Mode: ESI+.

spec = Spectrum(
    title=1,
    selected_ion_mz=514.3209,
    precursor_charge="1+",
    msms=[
    (125.098,9),
    (133.088,10),
    (143.084,26),
    (197.116,11),
    (198.122,5),
    (215.128,100,"C11H19O4+"),
    (216.130,7),
    (391.233,5),
    (479.282,32),
    (480.285,14),
    (481.295,6),
    (497.294,25,"C23H45O11+"),
    (498.301,9),
    (514.323,17,"precursor")
]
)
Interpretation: Likely formula C23H44O11 ([M+NH4]+, ion C23H48NO11+). Confidence 0.90. Observed at 304 s.
Structure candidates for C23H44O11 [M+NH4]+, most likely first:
O=C(O)CCCCCCCC(=O)OCCOCCOCCOCCOCCOCCOCCO (in silico) (0.20)
not listed (0.80)

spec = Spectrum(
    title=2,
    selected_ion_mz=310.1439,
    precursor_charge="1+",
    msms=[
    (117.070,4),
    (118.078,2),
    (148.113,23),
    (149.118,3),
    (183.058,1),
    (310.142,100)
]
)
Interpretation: Best structure, with high confidence: Fluoxetine, CNCCC(Oc1ccc(C(F)(F)F)cc1)c1ccccc1 (C17H18F3NO, [M+H]+). Confidence 0.91. Observed at 339 s.
Structure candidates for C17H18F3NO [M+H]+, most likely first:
Fluoxetine, CNCCC(Oc1ccc(C(F)(F)F)cc1)c1ccccc1 (0.91)
not listed (0.09)

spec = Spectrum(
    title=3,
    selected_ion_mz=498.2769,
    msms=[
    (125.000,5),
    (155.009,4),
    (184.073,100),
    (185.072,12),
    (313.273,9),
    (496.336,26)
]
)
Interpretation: No confident match or formula. Observed at 455 s.

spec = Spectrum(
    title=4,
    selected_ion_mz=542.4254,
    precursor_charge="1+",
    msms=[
    (133.086,9,"C6H13O3+"),
    (155.177,7),
    (177.114,14,"C11H15NO+•"),
    (199.203,6),
    (221.140,7,"C10H21O5+"),
    (243.233,16,"C15H31O2+"),
    (287.258,18,"C17H35O3+"),
    (371.227,11,"C16H35O9+"),
    (437.349,5,"C23H49O7+"),
    (525.400,74,"C27H57O9+"),
    (526.403,28),
    (527.410,8),
    (542.426,100,"precursor")
]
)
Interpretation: Likely formula C27H56O9 ([M+NH4]+, ion C27H60NO9+). Likely class: Organooxygen compounds. Confidence 0.99. Observed at 497 s.
Structure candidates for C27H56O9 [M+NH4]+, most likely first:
CCCCCCCCCCCOCCOCCOCCOCCOCCOCCOCCOCCO (0.44)
CC(C)CCCCCCCCOCCOCCOCCOCCOCCOCCOCCOCCO (in silico) (0.03)
not listed (0.53)

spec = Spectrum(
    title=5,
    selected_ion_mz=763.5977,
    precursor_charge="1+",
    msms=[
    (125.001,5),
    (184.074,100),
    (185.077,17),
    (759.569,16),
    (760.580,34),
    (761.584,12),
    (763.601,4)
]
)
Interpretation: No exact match. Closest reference: PC 32:0 ([M+H]+ 734.5694), shifted by +29.0265 (+CH3N). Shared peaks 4, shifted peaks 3. Formula C41H83N2O8P, [M+H]+. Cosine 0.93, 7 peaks. Observed at 570 s.

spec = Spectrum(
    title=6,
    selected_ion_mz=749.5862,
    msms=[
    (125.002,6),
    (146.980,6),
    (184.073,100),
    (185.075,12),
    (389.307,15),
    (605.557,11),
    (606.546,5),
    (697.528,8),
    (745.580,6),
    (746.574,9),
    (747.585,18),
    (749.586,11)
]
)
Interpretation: No annotation. Observed at 682 s.

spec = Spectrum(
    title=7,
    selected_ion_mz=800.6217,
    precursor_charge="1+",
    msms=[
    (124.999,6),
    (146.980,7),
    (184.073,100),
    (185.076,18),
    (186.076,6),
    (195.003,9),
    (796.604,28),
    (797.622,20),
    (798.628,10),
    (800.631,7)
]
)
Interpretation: Likely formula C45H86NO8P ([M+H]+, ion C45H87NO8P+). Likely class: Glycerophospholipids. Confidence 0.99. Observed at 712 s.

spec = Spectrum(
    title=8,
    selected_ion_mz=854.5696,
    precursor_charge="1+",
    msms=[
    (184.073,100),
    (185.075,11),
    (239.231,7),
    (283.021,7),
    (575.506,21,"C37H67O4+"),
    (576.504,8),
    (852.683,9),
    (854.571,54,"precursor")
]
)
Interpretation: PC 42:10, C50H80NO8P, [M+H]+; phosphatidylcholine by its class-specific fragments. Observed at 727 s.

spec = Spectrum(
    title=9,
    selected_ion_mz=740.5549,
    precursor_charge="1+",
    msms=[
    (184.074,100),
    (185.072,10),
    (311.255,8),
    (313.275,7,"C19H37O3+"),
    (548.469,8,"C34H62NO4+"),
    (597.488,13),
    (598.505,5),
    (603.526,7),
    (738.499,10),
    (740.553,9,"precursor")
]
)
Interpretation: ether phosphatidylcholine; PC O-34:4; C42H78NO7P; [M+H]+. Observed at 729 s.

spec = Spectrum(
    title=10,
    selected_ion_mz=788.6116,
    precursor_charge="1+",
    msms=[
    (109.103,4),
    (119.087,4),
    (133.100,5,"C10H13+"),
    (146.983,3),
    (147.120,3),
    (184.074,100),
    (185.077,7),
    (313.274,8,"C19H37O3+"),
    (314.278,5),
    (337.272,37,"C21H37O3+"),
    (338.273,8),
    (339.289,28,"C21H39O3+"),
    (340.293,10),
    (361.283,5),
    (363.294,3),
    (599.500,49),
    (600.502,22),
    (601.509,10),
    (737.510,4),
    (755.517,3),
    (784.585,6),
    (785.590,9),
    (786.597,10),
    (788.611,21,"precursor")
]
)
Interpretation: Likely formula C44H86NO8P ([M+H]+, ion C44H87NO8P+). Likely class: Glycerophospholipids. Confidence 0.94. Observed at 741 s.

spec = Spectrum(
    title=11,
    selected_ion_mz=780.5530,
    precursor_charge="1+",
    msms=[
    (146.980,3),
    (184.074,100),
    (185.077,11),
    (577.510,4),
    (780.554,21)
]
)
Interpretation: Likely formula C44H78NO8P ([M+H]+, ion C44H79NO8P+). Likely class: Glycerophospholipids. Confidence 0.96. Observed at 744 s.

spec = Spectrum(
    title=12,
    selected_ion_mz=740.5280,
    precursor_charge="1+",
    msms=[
    (95.088,4),
    (123.120,3),
    (125.001,6),
    (126.004,4),
    (146.984,6,"C4H4O4P+"),
    (184.075,100),
    (185.077,21),
    (186.079,17),
    (195.004,5,"C5H8O6P+"),
    (311.253,3),
    (549.488,26,"C35H65O4+"),
    (550.495,16,"C31H69NO4P+"),
    (597.474,4),
    (599.504,3),
    (736.575,25),
    (737.580,13),
    (738.585,5),
    (740.523,5,"precursor")
]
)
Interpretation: Tentative composition C41H75NO8P+. Observed at 762 s.

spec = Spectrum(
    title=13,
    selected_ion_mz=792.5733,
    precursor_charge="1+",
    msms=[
    (124.999,6),
    (135.115,6),
    (161.131,5),
    (184.073,84),
    (195.004,15),
    (198.974,4),
    (263.234,6),
    (265.251,8,"C18H33O+"),
    (337.271,10),
    (339.288,100,"C21H39O3+"),
    (340.292,24),
    (341.287,6),
    (599.505,5,"C39H67O4+"),
    (601.518,56,"C39H69O4+"),
    (602.518,24),
    (603.521,15),
    (605.548,9,"C39H73O4+"),
    (606.543,6,"C38H72NO4+"),
    (734.565,8,"C40H81NO8P+"),
    (789.616,7)
]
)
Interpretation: The ion is C42H83NO10P+. Likely class: Glycerophospholipids. Confidence 0.92. Observed at 769 s.

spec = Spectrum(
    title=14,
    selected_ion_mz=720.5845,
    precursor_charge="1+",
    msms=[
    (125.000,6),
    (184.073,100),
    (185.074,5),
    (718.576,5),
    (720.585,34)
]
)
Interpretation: [M+H]+ of PC O-32:0, C40H82NO7P. Confidence 0.92. Observed at 770 s.

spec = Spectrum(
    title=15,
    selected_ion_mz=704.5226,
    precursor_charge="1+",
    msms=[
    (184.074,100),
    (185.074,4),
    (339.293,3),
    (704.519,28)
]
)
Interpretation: [M+H]+ of PC 30:1, C38H74NO8P. Confidence 0.98. Observed at 849 s.

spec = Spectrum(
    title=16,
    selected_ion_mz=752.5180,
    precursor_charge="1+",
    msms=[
    (104.107,7,"C5H14NO+"),
    (124.999,7),
    (146.981,16,"C2H5NaO4P+"),
    (184.073,100),
    (364.255,8),
    (385.274,10),
    (386.280,7),
    (547.469,4),
    (748.517,7),
    (749.620,4),
    (752.518,19,"precursor")
]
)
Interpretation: The ion is C40H76NNaO8P+. Likely class: Glycerophospholipids. Another ion of the same compound would help confirm this. Confidence 0.95. Observed at 851 s.

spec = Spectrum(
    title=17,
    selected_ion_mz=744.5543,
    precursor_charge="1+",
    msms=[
    (125.002,5),
    (184.073,100),
    (185.076,6),
    (601.519,13,"C39H69O4+"),
    (602.523,3),
    (742.537,7),
    (744.556,28,"precursor")
]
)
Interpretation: The ion is C41H79NO8P+. Likely class: Glycerophospholipids. Confidence 1.00. Observed at 968 s.

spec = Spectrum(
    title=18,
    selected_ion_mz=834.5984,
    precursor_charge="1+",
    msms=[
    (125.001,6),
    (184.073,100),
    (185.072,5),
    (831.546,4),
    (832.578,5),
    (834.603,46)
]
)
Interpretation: phosphatidylcholine; PC 40:6; C48H84NO8P; [M+H]+. Observed at 1012 s.

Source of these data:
Organism or sample type: Homo sapiens
Acquired on: maXis
Extract: ethyl acetate:methanol:water 2:2:1
Material: lung tissue
Clinical group: cystic fibrosis
Study: Cystic Fibrosis Human lung tissue
Keywords: cystic fibrosis, human tissue, lung
Repository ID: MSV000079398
